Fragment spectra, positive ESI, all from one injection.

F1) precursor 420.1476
84.080   5 [C5H10N+]
110.965   6
126.055   6 [C6H8NO2+]
141.927   5
185.042   6 [C6H10NaO5+]
203.052   9
226.066   6
258.095   124 [C9H17NNaO6+ (loss of C6H10O5)]
420.148   999 [C15H27NNaO11+ (precursor)]
Annotation: Likely formula C15H27NO11 ([M+Na]+, ion C15H27NNaO11+). Confidence 0.97. Eluted at 0.3 min.
Candidates for C15H27NO11 [M+Na]+, with the chance of each: COC1OC(CO)C(O)C(OC2OC(CO)C(O)C(O)C2O)C1NC(C)=O, p=14%; beta-Galp-(1->4)-GlcpNAc-OMe, COC1OC(CO)C(OC2OC(CO)C(O)C(O)C2O)C(O)C1NC(C)=O, p=5%; COC1OC(COC2OC(CO)C(O)C(O)C2O)C(O)C(O)C1NC(C)=O, p=4%; COCC1OC(O)C(NC(C)=O)C(OC2OC(CO)C(O)C(O)C2O)C1O, p=3%; something else, p=74%

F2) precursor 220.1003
56.050   249 [C3H6N+ (loss of C6H12O3S)]
61.011   113 [C2H5S+ (loss of C7H13NO3)]
72.081   172 [C4H10N+ (loss of C5H8O3S)]
73.011   103 [C3H5S+ (loss of C6H13NO3)]
74.060   677 [C3H8NO+ (loss of C6H10O2S)]
84.081   75 [C5H10N+ (loss of C4H8O3S)]
86.097   164 [C5H12N+ (loss of C4H6O3S)]
101.060   184 [C5H9O2+ (loss of C4H9NOS)]
104.053   162 [C4H10NS+ (loss of C5H8O3)]
118.086   98 [C5H12NO2+ (loss of C4H6OS)]
136.076   137 [C8H10NO+ (loss of CH8O2S)]
148.061   72
150.059   80 [C5H12NO2S+ (loss of C4H6O)]
154.086   67 [C8H12NO2+ (loss of CH6OS)]
160.097   73 [C7H14NO3+ (loss of C2H4S)]
173.128   112
202.090   185 [C9H16NO2S+ (loss of H2O)]
220.100   999 [C9H18NO3S+ (precursor)]
Annotation: Likely formula C9H17NO3S ([M+H]+, ion C9H18NO3S+). Confidence 0.78. Eluted at 0.4 min.

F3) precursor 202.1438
60.045   38
70.066   92 [C4H8N+ (loss of C6H12O3)]
72.081   38
84.081   60
86.097   292 [C5H12N+ (loss of C5H8O3)]
88.076   82
98.097   61 [C6H12N+ (loss of C4H8O3)]
100.076   68
116.107   44 [C6H14NO+ (loss of C4H6O2)]
138.128   49 [C9H16N+ (loss of CH2O2 + H2O)]
142.086   35
144.102   96 [C7H14NO2+ (loss of C3H6O)]
156.139   999 [C9H18NO+ (loss of CH2O2)]
157.076   38
157.143   67
173.128   46
202.144   170 [C10H20NO3+ (precursor)]
Annotation: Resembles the [M+H]+ spectrum of a known compound (CCC(C)C(NCC(O)C(O)CO)C(=O)O, m/z 236.1492); the precursor differs by -H2O2. That gives C10H19NO3 ([M+H]+). Treat the relationship as a lead only. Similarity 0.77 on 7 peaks. Eluted at 0.5 min.

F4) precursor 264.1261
66.927   32
71.050   41 [C4H7O+ (loss of C7H15NO3S)]
75.027   999 [C3H7S+ (loss of C8H15NO4)]
85.065   68 [C5H9O+ (loss of C6H13NO3S)]
92.053   41 [C3H10NS+ (loss of C8H12O4)]
117.037   38
118.032   331 [C4H8NOS+ (loss of C7H14O3)]
124.995   36
127.075   200 [C7H11O2+ (loss of C4H11NO2S)]
152.071   80 [C8H10NO2+ (loss of C3H12O2S)]
180.102   665 [C10H14NO2+ (loss of CH8O2S)]
181.106   43
212.180   36
246.116   53 [C11H20NO3S+ (loss of H2O)]
264.128   58 [C11H22NO4S+ (precursor)]
Annotation: Likely formula C11H21NO4S ([M+H]+, ion C11H22NO4S+). Confidence 0.90. Eluted at 2.6 min.

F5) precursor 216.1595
55.055   191 [C4H7+ (loss of C7H15NO3)]
70.065   45 [C4H8N+ (loss of C7H14O3)]
82.066   61 [C5H8N+ (loss of C6H14O3)]
83.086   253 [C6H11+ (loss of C5H11NO3)]
95.086   60 [C7H11+ (loss of C4H11NO3)]
126.092   348 [C7H12NO+ (loss of C4H10O2)]
137.133   59 [C10H17+ (loss of CH5NO3)]
138.185   40
143.086   45
152.144   72 [C10H18N+ (loss of CH2O2 + H2O)]
155.927   52
157.027   172
171.118   48
180.138   674 [C11H18NO+ (loss of 2 H2O)]
181.142   61
198.149   97 [C11H20NO2+ (loss of H2O)]
216.160   999 [C11H22NO3+ (precursor)]
Annotation: The ion is C11H22NO3+. Confidence 1.00. Eluted at 2.7 min.

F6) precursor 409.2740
81.070   82 [C6H9+]
95.086   56 [C7H11+]
107.086   69 [C8H11+]
113.096   89 [C7H13O+]
131.085   63 [C10H11+]
143.086   68 [C11H11+]
145.102   71 [C11H13+]
157.102   192 [C12H13+]
159.117   62 [C12H15+]
181.102   55 [C14H13+]
195.116   154 [C15H15+]
209.133   180 [C16H17+]
223.149   84
235.149   50 [C18H19+ (loss of C9H18O3)]
251.179   318 [C19H23+ (loss of C8H14O3)]
363.267   213 [C26H35O+ (loss of CH2O2)]
391.210   50
409.274   999 [C27H37O3+ (precursor)]
Annotation: The ion is C27H37O3+. Confidence 0.98. Eluted at 3.5 min.

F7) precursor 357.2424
93.070   107 [C7H9+]
119.086   83 [C9H11+]
121.101   89 [C9H13+]
159.117   224 [C12H15+ (loss of C11H18O3)]
171.117   108 [C13H15+ (loss of C10H18O3)]
185.133   76 [C14H17+ (loss of C9H16O3)]
197.133   96 [C15H17+ (loss of C8H16O3)]
211.148   76 [C16H19+ (loss of C7H14O3)]
229.158   110 [C16H21O+ (loss of C7H12O2)]
231.138   198 [C15H19O2+ (loss of C8H14O)]
232.095   73
257.153   93
275.163   90
279.211   79 [C21H27+ (loss of C2H6O3)]
321.224   125
339.232   999 [C23H31O2+ (loss of H2O)]
340.236   223
357.242   792 [C23H33O3+ (precursor)]
Annotation: The ion is C23H33O3+. Confidence 1.00. Eluted at 3.6 min.
Candidates, with the chance of each: CC(CC(=O)O)C1CCC2C3C(=O)CC4CC(O)CCC4(C)C3CC(O)C12C as [M+H-2H2O]+, p=22%; Digitoxigenin, CC12CCC(O)CC1CCC1C2CCC2(C)C(C3=CC(=O)OC3)CCC12O as [M+H-H2O]+, p=8%; CC(CCC(=O)O)C1CCC2C3C(O)CC4CC(O)CCC4(C)C3CC3OC312 as [M+H-2H2O]+, p=6%; something else, p=64%

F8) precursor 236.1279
109.101   49 [C8H13+ (loss of C5H5NO3)]
134.096   594 [C9H12N+ (loss of C4H6O3)]
165.070   42 [C13H9+ (loss of H9NO3)]
176.107   327 [C11H14NO+ (loss of C2H4O2)]
194.117   169 [C11H16NO2+ (loss of C2H2O)]
202.226   42
218.119   79 [C13H16NO2+ (loss of H2O)]
219.118   43
236.128   999 [C13H18NO3+ (precursor)]
Annotation: The ion is C13H18NO3+. Confidence 1.00. Eluted at 4.9 min.

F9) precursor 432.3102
95.086   115 [C7H11+]
105.070   99 [C8H9+]
107.086   85 [C8H11+]
121.101   95 [C9H13+]
131.086   95 [C10H11+]
133.101   113 [C10H13+]
145.101   86 [C11H13+]
147.117   86 [C11H15+]
159.117   419 [C12H15+]
161.133   124 [C12H17+]
173.133   88 [C13H17+]
199.148   127 [C15H19+]
337.252   138 [C24H33O+ (loss of C2H9NO3)]
355.263   742 [C24H35O2+ (loss of C2H7NO2)]
356.267   117
373.274   999 [C24H37O3+ (loss of C2H5NO)]
374.278   143
391.284   232 [C24H39O4+ (loss of C2H3N)]
Annotation: The ion is C26H42NO4+. This ion alone may not settle the call. Confidence 0.92. Eluted at 5.2 min.

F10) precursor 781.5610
53.050   52
69.917   61
97.065   74 [C6H9O+]
117.099   57
159.117   124 [C12H15+]
319.242   81 [C24H31+]
337.253   609 [C24H33O+]
355.263   999 [C24H35O2+]
356.267   123
373.274   154 [C24H37O3+]
547.310   68
Annotation: The ion is C48H77O8+. Confidence 1.00. Eluted at 5.3 min.
Candidates for C24H38O4 [2M+H]+, with the chance of each: 12alpha-hydroxy-3-oxo-5beta-cholan-24-oate, CC(CCC(=O)O)C1CCC2C3CCC4CC(=O)CCC4(C)C3CC(O)C12C, p=30%; 7alpha-hydroxy-3-oxo-5beta-cholan-24-oate, CC(CCC(=O)O)C1CCC2C3C(O)CC4CC(=O)CCC4(C)C3CCC12C, p=21%; 6beta-Hydroxy-3-oxo-5beta-cholan-24-oic Acid, CC(CCC(=O)O)C1CCC2C3CC(O)C4CC(=O)CCC4(C)C3CCC12C, p=5%; something else, p=44%

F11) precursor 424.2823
83.086   35 [C6H11+]
84.081   76 [C5H10N+]
90.977   64
155.011   33 [C3H8O5P+]
252.269   999 [C17H34N+ (loss of C3H9O6P)]
253.273   86
270.279   454 [C17H36NO+ (loss of C3H7O5P)]
406.271   180 [C20H41NO5P+ (loss of H2O)]
424.282   212 [C20H43NO6P+ (precursor)]
Annotation: Level 3: related to LPE O-16:1, with -CH2 (-14.0157 Da). So [M+H]+ of C20H42NO6P. Likely change: one CH2 fewer (demethylated form or lower homolog). Treat the relationship as a lead only. Eluted at 6.0 min.

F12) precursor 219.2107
57.071   59 [C4H9+ (loss of C12H18)]
67.055   73 [C5H7+ (loss of C11H20)]
69.071   116 [C5H9+ (loss of C11H18)]
71.086   90 [C5H11+ (loss of C11H16)]
79.055   92 [C6H7+ (loss of C10H20)]
81.070   356 [C6H9+ (loss of C10H18)]
82.945   320
93.070   301 [C7H9+ (loss of C9H18)]
95.086   272 [C7H11+ (loss of C9H16)]
107.086   356 [C8H11+ (loss of C8H16)]
109.102   102 [C8H13+ (loss of C8H14)]
121.101   559 [C9H13+ (loss of C7H14)]
123.117   253 [C9H15+ (loss of C7H12)]
135.117   579 [C10H15+ (loss of C6H12)]
137.133   154 [C10H17+ (loss of C6H10)]
149.133   615 [C11H17+ (loss of C5H10)]
163.149   271 [C12H19+ (loss of C4H8)]
219.211   999 [C16H27+ (precursor)]
Annotation: The ion is C16H27+. Confidence 1.00. Eluted at 6.2 min.

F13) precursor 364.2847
57.070   51 [C4H9+]
95.086   34
107.049   999 [C7H7O+]
108.053   36
133.065   189 [C9H9O+]
150.092   61 [C9H12NO+]
168.102   699 [C9H14NO2+ (loss of C13H24O)]
346.274   75 [C22H36NO2+ (loss of H2O)]
364.284   85 [C22H38NO3+ (precursor)]
Annotation: Likely formula C22H37NO3 ([M+H]+, ion C22H38NO3+). Class: Benzene and substituted derivatives. Confidence 0.99. Eluted at 6.3 min.
Candidates for C22H37NO3 [M+H]+, with the chance of each: CCCCCCCCCCCCC(=O)NC(CO)Cc1ccc(O)cc1 (in silico), p=23%; something else, p=77%

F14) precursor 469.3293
69.070   55 [C5H9+]
93.070   57 [C7H9+]
95.085   52 [C7H11+]
237.044   49
362.990   49
426.703   48
427.283   178 [C25H40NaO4+ (loss of C3H6)]
428.285   102
469.330   999 [C28H46NaO4+ (precursor)]
Annotation: The ion is C28H46NaO4+. This ion alone may not settle the call. Confidence 0.96. Eluted at 6.4 min.

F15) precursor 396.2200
70.066   116 [C4H8N+]
71.086   37
81.070   32
91.911   34
93.070   55 [C7H9+]
119.042   34
123.118   31
131.086   30
135.118   33
169.027   39
239.180   35
333.153   56 [C19H25O3S+ (loss of C2H9NO)]
335.167   301 [C19H27O3S+ (loss of C2H7NO)]
337.183   999 [C19H29O3S+ (loss of C2H5NO)]
338.186   121
355.194   494 [C19H31O4S+ (loss of C2H3N)]
356.198   41
378.211   42 [C21H32NO3S+ (loss of H2O)]
Annotation: Level 4: C21H34NO4S+. Eluted at 7.0 min.

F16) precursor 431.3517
90.977   666
95.086   272 [C7H11+]
107.086   204 [C8H11+]
109.101   204 [C8H13+]
111.081   271 [C7H11O+]
121.101   180 [C9H13+]
133.101   188 [C10H13+]
145.101   190 [C11H13+]
149.096   219 [C10H13O+]
158.964   456
226.952   386
285.257   276 [C21H33+ (loss of C7H14O3)]
319.262   196 [C21H35O2+ (loss of C7H12O)]
331.300   375 [C23H39O+ (loss of C5H8O2)]
371.331   238 [C26H43O+ (loss of C2H4O2)]
395.331   642 [C28H43O+ (loss of 2 H2O)]
413.342   999 [C28H45O2+ (loss of H2O)]
431.352   417 [C28H47O3+ (precursor)]
Annotation: The ion is C28H47O3+. Class: Steroids and steroid derivatives. Confidence 1.00. Eluted at 8.9 min.

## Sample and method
Source: Rattus norvegicus
Instrument: Q Exactive
Preparation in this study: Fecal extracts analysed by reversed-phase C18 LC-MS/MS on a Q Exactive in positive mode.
Treatment: control diet
Setting: chronic disruption of rhythms
Material: feces
Dataset: ONR Primary - Rat - fecal
